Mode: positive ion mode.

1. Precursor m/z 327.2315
[95.085 160] [C7H11+]|[131.086 216]
[143.085 147] [C11H11+ (C11H20O2 lost)]|[145.101 186]
[169.101 183]|[173.133 386]
[183.117 175]|[197.133 144]
[209.132 154] [C16H17+ (C6H14O2 lost)]|[211.148 145]
[225.164 156] [C17H21+ (C5H10O2 lost)]|[267.211 999] [C20H27+ (C2H4O2 lost)]
[269.226 263] [C20H29+ (C2H2O2 lost)]|[327.232 168] [C22H31O2+ precursor]
Result: The ion is C22H31O2+. Estimated probability 1.00. tR 16.4 min.

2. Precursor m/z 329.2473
[93.069 238] [C7H9+]|[95.085 295] [C7H11+]
[105.069 280] [C8H9+]|[107.085 277] [C8H11+]
[109.101 238] [C8H13+]|[119.085 297] [C9H11+]
[131.085 258]|[133.101 252]
[145.101 287]|[147.116 290]
[171.116 189]|[173.132 340]
[267.211 604] [C20H27+ (C2H6O2 lost)]|[269.226 999] [C20H29+ (C2H4O2 lost)]
Result: The ion is C22H33O2+. Estimated probability 1.00. tR 16.5 min.

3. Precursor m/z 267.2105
[95.085 332] [C7H11+ (C13H16 lost)]|[105.069 325] [C8H9+ (C12H18 lost)]
[119.085 373] [C9H11+ (C11H16 lost)]|[131.085 276]
[133.101 244]|[143.085 267] [C11H11+ (C9H16 lost)]
[145.101 410]|[147.117 271]
[157.101 294]|[171.117 335]
[185.133 386]|[199.149 254]
[213.164 351] [C16H21+ (C4H6 lost)]|[267.211 999] [C20H27+ precursor]
Result: The ion is C20H27+. Estimated probability 1.00. tR 16.8 min.

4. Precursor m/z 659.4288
[107.085 112] [C8H11+]|[109.101 999] [C8H13+]
[119.085 169] [C9H11+]|[133.101 111]
[135.080 128] [C9H11O+]|[145.101 129]
[147.080 125] [C10H11O+]|[149.096 142] [C10H13O+]
[157.101 164]|[161.096 119] [C11H13O+]
[199.148 110] [C15H19+]|[581.399 115]
[641.419 158]|[659.429 515] [C42H59O6+ precursor]
Result: Neutral formula C42H58O6 ([M+H]+); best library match Fucoxanthin, SMILES CC(=O)OC1CC(C)(C)C(=C=CC(C)=CC=CC(C)=CC=CC=C(C)C=CC=C(C)C(=O)CC23OC2(C)CC(O)CC3(C)C)C(C)(O)C1. tR 16.5 min.

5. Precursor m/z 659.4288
[109.101 999] [C8H13+]|[119.085 210] [C9H11+]
[133.101 148]|[135.080 144] [C9H11O+]
[137.096 142] [C9H13O+]|[145.101 155]
[147.081 144] [C10H11O+]|[149.096 203] [C10H13O+]
[157.101 177]|[171.117 142]
[263.180 159]|[281.190 257]
[299.201 363]|[659.428 543] [C42H59O6+ precursor]
Result: C42H58O6, [M+H]+: Fucoxanthin or an isomer (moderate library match). CC(=O)OC1CC(C)(C)C(=C=CC(C)=CC=CC(C)=CC=CC=C(C)C=CC=C(C)C(=O)CC23OC2(C)CC(O)CC3(C)C)C(C)(O)C1. tR 16.9 min.

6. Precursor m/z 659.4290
[109.101 999] [C8H13+]|[119.085 170] [C9H11+]
[121.101 146]|[133.101 133]
[135.080 120] [C9H11O+]|[137.096 132] [C9H13O+]
[145.101 128]|[149.096 149] [C10H13O+]
[157.101 182]|[161.096 121] [C11H13O+]
[171.117 134]|[581.398 181]
[641.418 125]|[659.429 844] [C42H59O6+ precursor]
Result: [M+H]+ of Fucoxanthin (C42H58O6); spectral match. CC(=O)OC1CC(C)(C)C(=C=CC(C)=CC=CC(C)=CC=CC=C(C)C=CC=C(C)C(=O)CC23OC2(C)CC(O)CC3(C)C)C(C)(O)C1 Isomers are not excluded. tR 17.1 min.

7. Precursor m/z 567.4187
[93.069 505] [C7H9+]|[105.069 680] [C8H9+]
[107.085 580] [C8H11+]|[109.100 521] [C8H13+]
[119.085 999] [C9H11+]|[121.101 899]
[133.101 604]|[135.116 604]
[145.101 759]|[157.101 560]
[159.117 477]|[173.132 474]
[175.148 505] [C13H19+]|[567.418 526] [C40H55O2+ precursor]
Result: Ion C40H55O2+, likely [M+H]+ of C40H54O2; structure open. Likely class: Prenol lipids. Estimated probability 0.84. tR 16.5 min.
Ranked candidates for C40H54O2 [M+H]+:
Diatoxanthin, CC(C#CC1=C(C)CC(O)CC1(C)C)=CC=CC(C)=CC=CC=C(C)C=CC=C(C)C=CC1=C(C)CC(O)CC1(C)C 0.11
none of these 0.89

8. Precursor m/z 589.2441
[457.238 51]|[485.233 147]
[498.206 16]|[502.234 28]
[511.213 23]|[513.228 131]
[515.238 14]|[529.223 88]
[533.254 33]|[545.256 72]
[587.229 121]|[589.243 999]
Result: Not annotated. tR 17.0 min.

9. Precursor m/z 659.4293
[109.101 999] [C8H13+]|[119.085 175] [C9H11+]
[133.101 119]|[135.080 139] [C9H11O+]
[145.101 123]|[147.080 143] [C10H11O+]
[149.096 155] [C10H13O+]|[157.101 166]
[161.096 111] [C11H13O+]|[171.117 121]
[567.368 160]|[581.398 193]
[641.420 244]|[659.430 789] [C42H59O6+ precursor]
Result: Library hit: Fucoxanthin; C42H58O6; [M+H]+; CC(=O)OC1CC(C)(C)C(=C=CC(C)=CC=CC(C)=CC=CC=C(C)C=CC=C(C)C(=O)CC23OC2(C)CC(O)CC3(C)C)C(C)(O)C1. tR 16.2 min.

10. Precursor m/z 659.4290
[109.101 999] [C8H13+]|[119.085 169] [C9H11+]
[133.101 140]|[135.080 140] [C9H11O+]
[145.101 131]|[147.081 141] [C10H11O+]
[149.096 158] [C10H13O+]|[157.101 155]
[161.096 116] [C11H13O+]|[171.117 128]
[199.148 113] [C15H19+]|[581.399 130]
[641.419 146]|[659.429 508] [C42H59O6+ precursor]
Result: Fucoxanthin, C42H58O6, [M+H]+, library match (level 2). SMILES C(=O)(CC12OC1(C)CC(O)CC2(C)C)C(C)=CC=CC(C)=CC=CC=C(C)C=CC=C(C)C=C=C1C(C)(C)CC(OC(C)=O)CC1(C)O. tR 16.5 min.

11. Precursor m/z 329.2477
[91.054 166] [C7H7+]|[105.069 253] [C8H9+]
[119.085 236] [C9H11+]|[123.117 175] [C9H15+]
[131.085 183]|[135.117 205]
[143.085 204] [C11H11+ (C11H22O2 lost)]|[147.117 366]
[157.101 208]|[171.117 273]
[173.133 271]|[213.163 182] [C16H21+ (C6H12O2 lost)]
[267.211 293] [C20H27+ (C2H6O2 lost)]|[269.227 999] [C20H29+ (C2H4O2 lost)]
Result: The ion is C22H33O2+. Estimated probability 1.00. tR 16.3 min.

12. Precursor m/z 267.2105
[95.085 379] [C7H11+ (C13H16 lost)]|[105.069 424] [C8H9+ (C12H18 lost)]
[119.085 454] [C9H11+ (C11H16 lost)]|[131.086 373]
[143.086 366] [C11H11+ (C9H16 lost)]|[145.101 489]
[147.117 342]|[157.101 417]
[159.117 308]|[171.117 539]
[185.133 525]|[199.148 380] [C15H19+ (C5H8 lost)]
[213.164 445] [C16H21+ (C4H6 lost)]|[267.211 999] [C20H27+ precursor]
Result: The ion is C20H27+. Estimated probability 1.00. tR 16.5 min.

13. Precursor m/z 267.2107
[95.085 296] [C7H11+ (C13H16 lost)]|[105.069 325] [C8H9+ (C12H18 lost)]
[119.085 395] [C9H11+ (C11H16 lost)]|[131.085 297]
[133.101 254]|[143.085 301] [C11H11+ (C9H16 lost)]
[145.101 408]|[157.101 326]
[159.117 250]|[171.117 311]
[185.133 314]|[211.148 252]
[213.164 360]|[267.211 999] [C20H27+ precursor]
Result: The ion is C20H27+. Estimated probability 1.00. tR 16.8 min.

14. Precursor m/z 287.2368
[95.085 304] [C7H11+ (C13H20O lost)]|[105.069 264] [C8H9+ (C12H22O lost)]
[107.085 259] [C8H11+ (C12H20O lost)]|[109.101 197] [C8H13+ (C12H18O lost)]
[119.086 263] [C9H11+ (C11H20O lost)]|[121.101 232]
[131.085 223]|[145.101 212]
[147.117 282]|[173.132 182]
[185.132 196]|[269.226 999] [C20H29+ (H2O lost)]
[285.222 204]|[287.237 975] [C20H31O+ precursor]
Result: The ion is C20H31O+. Estimated probability 1.00. tR 17.1 min.

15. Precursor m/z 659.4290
[109.101 999] [C8H13+]|[119.085 170] [C9H11+]
[133.101 119]|[135.080 142] [C9H11O+]
[145.101 122]|[147.080 147] [C10H11O+]
[149.096 160] [C10H13O+]|[157.101 164]
[161.096 116] [C11H13O+]|[171.117 119]
[567.367 160]|[581.398 189]
[641.420 234]|[659.430 780] [C42H59O6+ precursor]
Result: [M+H]+, C42H58O6, CC(=O)OC1CC(C)(C)C(=C=CC(C)=CC=CC(C)=CC=CC=C(C)C=CC=C(C)C(=O)CC23OC2(C)CC(O)CC3(C)C)C(C)(O)C1, Fucoxanthin [level 2]. tR 16.2 min.

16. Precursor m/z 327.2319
[93.070 153] [C7H9+]|[105.070 195] [C8H9+]
[109.101 160] [C8H13+]|[119.085 151] [C9H11+]
[131.086 224]|[143.085 155] [C11H11+ (C11H20O2 lost)]
[145.101 203]|[169.101 163]
[173.133 376]|[183.117 172]
[185.132 166]|[267.211 999] [C20H27+ (C2H4O2 lost)]
[269.226 418] [C20H29+ (C2H2O2 lost)]|[327.232 188] [C22H31O2+ precursor]
Result: The ion is C22H31O2+. Estimated probability 1.00. tR 16.4 min.

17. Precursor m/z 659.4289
[109.101 999] [C8H13+]|[119.085 189] [C9H11+]
[121.101 140]|[133.101 154]
[135.080 130] [C9H11O+]|[137.096 135] [C9H13O+]
[145.101 132]|[149.096 146] [C10H13O+]
[157.101 173]|[171.116 143]
[567.367 127]|[581.398 192]
[641.419 144]|[659.429 959] [C42H59O6+ precursor]
Result: Fucoxanthin, C42H58O6, [M+H]+, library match (level 2). SMILES CC(=O)OC1CC(C)(C)C(=C=CC(C)=CC=CC(C)=CC=CC=C(C)C=CC=C(C)C(=O)CC23OC2(C)CC(O)CC3(C)C)C(C)(O)C1. tR 17.1 min.

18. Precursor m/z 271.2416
[81.069 336] [C6H9+ (C14H22 lost)]|[93.069 297] [C7H9+ (C13H22 lost)]
[95.085 478] [C7H11+ (C13H20 lost)]|[105.069 482] [C8H9+ (C12H22 lost)]
[107.085 342] [C8H11+ (C12H20 lost)]|[109.101 262] [C8H13+ (C12H18 lost)]
[119.085 999] [C9H11+ (C11H20 lost)]|[121.101 320]
[133.101 282]|[145.101 260]
[147.117 320]|[159.117 263]
[269.226 799]|[271.242 887] [C20H31+ precursor]
Result: The ion is C20H31+. Estimated probability 1.00. tR 16.8 min.

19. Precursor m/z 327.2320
[119.085 111] [C9H11+]|[131.085 154]
[145.100 175]|[157.101 114]
[169.101 152]|[173.132 300]
[183.117 133]|[185.132 113]
[197.132 116]|[211.148 123]
[225.164 167] [C17H21+ (C5H10O2 lost)]|[267.211 999] [C20H27+ (C2H4O2 lost)]
[269.226 429] [C20H29+ (C2H2O2 lost)]|[327.232 220] [C22H31O2+ precursor]
Result: The ion is C22H31O2+. Estimated probability 1.00. tR 16.1 min.

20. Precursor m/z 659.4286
[107.085 114] [C8H11+]|[109.100 999] [C8H13+]
[119.085 171] [C9H11+]|[133.101 130]
[135.080 140] [C9H11O+]|[145.101 132]
[147.080 143] [C10H11O+]|[149.096 161] [C10H13O+]
[157.101 161]|[171.116 127]
[567.367 140]|[581.397 142]
[641.419 173]|[659.429 695] [C42H59O6+ precursor]
Result: Neutral formula C42H58O6 ([M+H]+); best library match Fucoxanthin, SMILES C(C(=O)C(C)=CC=CC(C)=CC=CC=C(C)C=CC=C(C)C=C=C1C(C)(C)CC(OC(C)=O)CC1(C)O)C12OC1(C)CC(O)CC2(C)C. tR 16.2 min.

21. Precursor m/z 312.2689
[95.086 34] [C7H11+]|[121.088 337]
[134.096 248] [C9H12N+ (C13H22 lost)]|[148.112 64] [C10H14N+ (C12H20 lost)]
[310.254 27]|[312.269 999] [C22H34N+ precursor]
Result: The ion is C22H34N+. Estimated probability 0.97. tR 17.0 min.

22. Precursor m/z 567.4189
[93.069 520] [C7H9+]|[95.085 468] [C7H11+]
[105.069 632] [C8H9+]|[107.085 607] [C8H11+]
[109.101 487] [C8H13+]|[119.085 999] [C9H11+]
[121.101 938]|[133.101 603]
[135.117 558]|[145.101 726]
[157.101 526]|[167.107 508] [C10H15O2+]
[175.149 470] [C13H19+]|[567.417 553] [C40H55O2+ precursor]
Result: Ion C40H55O2+, likely [M+H]+ of C40H54O2; structure open. Estimated probability 0.84. tR 16.5 min.
Ranked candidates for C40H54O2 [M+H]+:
Diatoxanthin, CC(C#CC1=C(C)CC(O)CC1(C)C)=CC=CC(C)=CC=CC=C(C)C=CC=C(C)C=CC1=C(C)CC(O)CC1(C)C 0.11
none of these 0.89

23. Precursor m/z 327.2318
[95.085 145] [C7H11+]|[131.085 185]
[145.101 207]|[169.102 133]
[171.117 120]|[173.133 379]
[183.117 146]|[185.132 116]
[197.132 145]|[211.148 135]
[225.164 158]|[267.211 999] [C20H27+ (C2H4O2 lost)]
[269.227 286] [C20H29+ (C2H2O2 lost)]|[327.233 189] [C22H31O2+ precursor]
Result: The ion is C22H31O2+. Estimated probability 1.00. tR 16.7 min.

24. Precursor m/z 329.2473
[93.069 328] [C7H9+]|[95.085 303] [C7H11+]
[105.069 326] [C8H9+]|[107.085 281] [C8H11+]
[119.085 385] [C9H11+]|[121.101 260]
[131.085 218]|[133.101 244]
[135.117 204]|[145.101 253]
[147.117 320]|[173.132 288]
[267.211 524] [C20H27+ (C2H6O2 lost)]|[269.226 999] [C20H29+ (C2H4O2 lost)]
Result: The ion is C22H33O2+. Estimated probability 1.00. tR 16.5 min.

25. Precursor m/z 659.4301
[107.085 132] [C8H11+]|[109.101 999] [C8H13+]
[119.085 188] [C9H11+]|[121.101 142]
[135.080 166] [C9H11O+]|[147.080 163] [C10H11O+]
[149.096 193] [C10H13O+]|[157.102 193]
[171.117 159]|[281.190 135]
[299.201 190]|[641.418 147]
[657.413 234]|[659.428 472] [C42H59O6+ precursor]
Result: C42H58O6, [M+H]+: Fucoxanthin or an isomer (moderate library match). O(C(C)=O)C1CC(C)(C)C(=C=CC(C)=CC=CC(C)=CC=CC=C(C)C=CC=C(C)C(=O)CC23OC2(C)CC(O)CC3(C)C)C(C)(O)C1. tR 16.7 min.

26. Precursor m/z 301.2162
[81.069 196] [C6H9+]|[93.069 201] [C7H9+]
[95.085 393] [C7H11+]|[107.085 345] [C8H11+ (C12H18O2 lost)]
[119.085 295] [C9H11+ (C11H18O2 lost)]|[121.101 179]
[137.133 358] [C10H17+ (C10H12O2 lost)]|[145.101 154]
[147.118 137]|[159.117 127]
[231.139 94]|[255.212 176]
[283.206 100]|[301.216 999] [C20H29O2+ precursor]
Result: The ion is C20H29O2+. Estimated probability 1.00. tR 17.1 min.

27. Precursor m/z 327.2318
[95.085 108] [C7H11+]|[131.086 146]
[145.101 171]|[169.101 146]
[173.133 299]|[183.117 156]
[185.132 107]|[197.133 145]
[209.133 113]|[211.149 157]
[225.164 165] [C17H21+ (C5H10O2 lost)]|[267.211 999] [C20H27+ (C2H4O2 lost)]
[269.226 332] [C20H29+ (C2H2O2 lost)]|[327.232 194] [C22H31O2+ precursor]
Result: The ion is C22H31O2+. Estimated probability 1.00. tR 16.1 min.

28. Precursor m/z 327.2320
[95.085 301] [C7H11+]|[119.085 289] [C9H11+]
[131.085 259]|[135.117 185]
[145.101 321]|[147.117 170]
[157.101 155]|[169.101 156]
[173.132 308]|[183.118 157]
[197.132 163]|[225.164 171]
[267.211 999] [C20H27+ (C2H4O2 lost)]|[269.227 387] [C20H29+ (C2H2O2 lost)]
Result: The ion is C22H31O2+. Estimated probability 1.00. tR 16.9 min.

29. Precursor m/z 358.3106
[83.085 68] [C6H11+]|[95.085 61] [C7H11+]
[105.069 999] [C8H9+]|[109.102 43]
[122.096 187] [C8H12N+]|[358.311 694] [C24H40NO+ precursor]
Result: Ion C24H40NO+, likely [M+H]+ of C24H39NO; structure open. Estimated probability 0.96. tR 17.0 min.

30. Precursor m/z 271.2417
[81.069 281] [C6H9+ (C14H22 lost)]|[93.069 270] [C7H9+ (C13H22 lost)]
[95.085 460] [C7H11+ (C13H20 lost)]|[105.070 428] [C8H9+ (C12H22 lost)]
[107.085 313] [C8H11+ (C12H20 lost)]|[109.101 242] [C8H13+ (C12H18 lost)]
[119.085 999] [C9H11+ (C11H20 lost)]|[121.101 303]
[133.101 269]|[145.101 233]
[147.117 274]|[159.117 214]
[269.227 690]|[271.242 761] [C20H31+ precursor]
Result: The ion is C20H31+. Estimated probability 1.00. tR 16.8 min.

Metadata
Sample origin: Dictyota pulchella
Mass spectrometer: impact II
Preparation in this study: Organic extracts (MeOH; BuOH and EtOAc fractions of Dichothrix) analyzed by LC-MS/MS on a Bruker impact II.
Title: Sea Urchin Feeding studies
Keywords: cyanobacteria, algae, sea urchin, molassamide, dictyol B
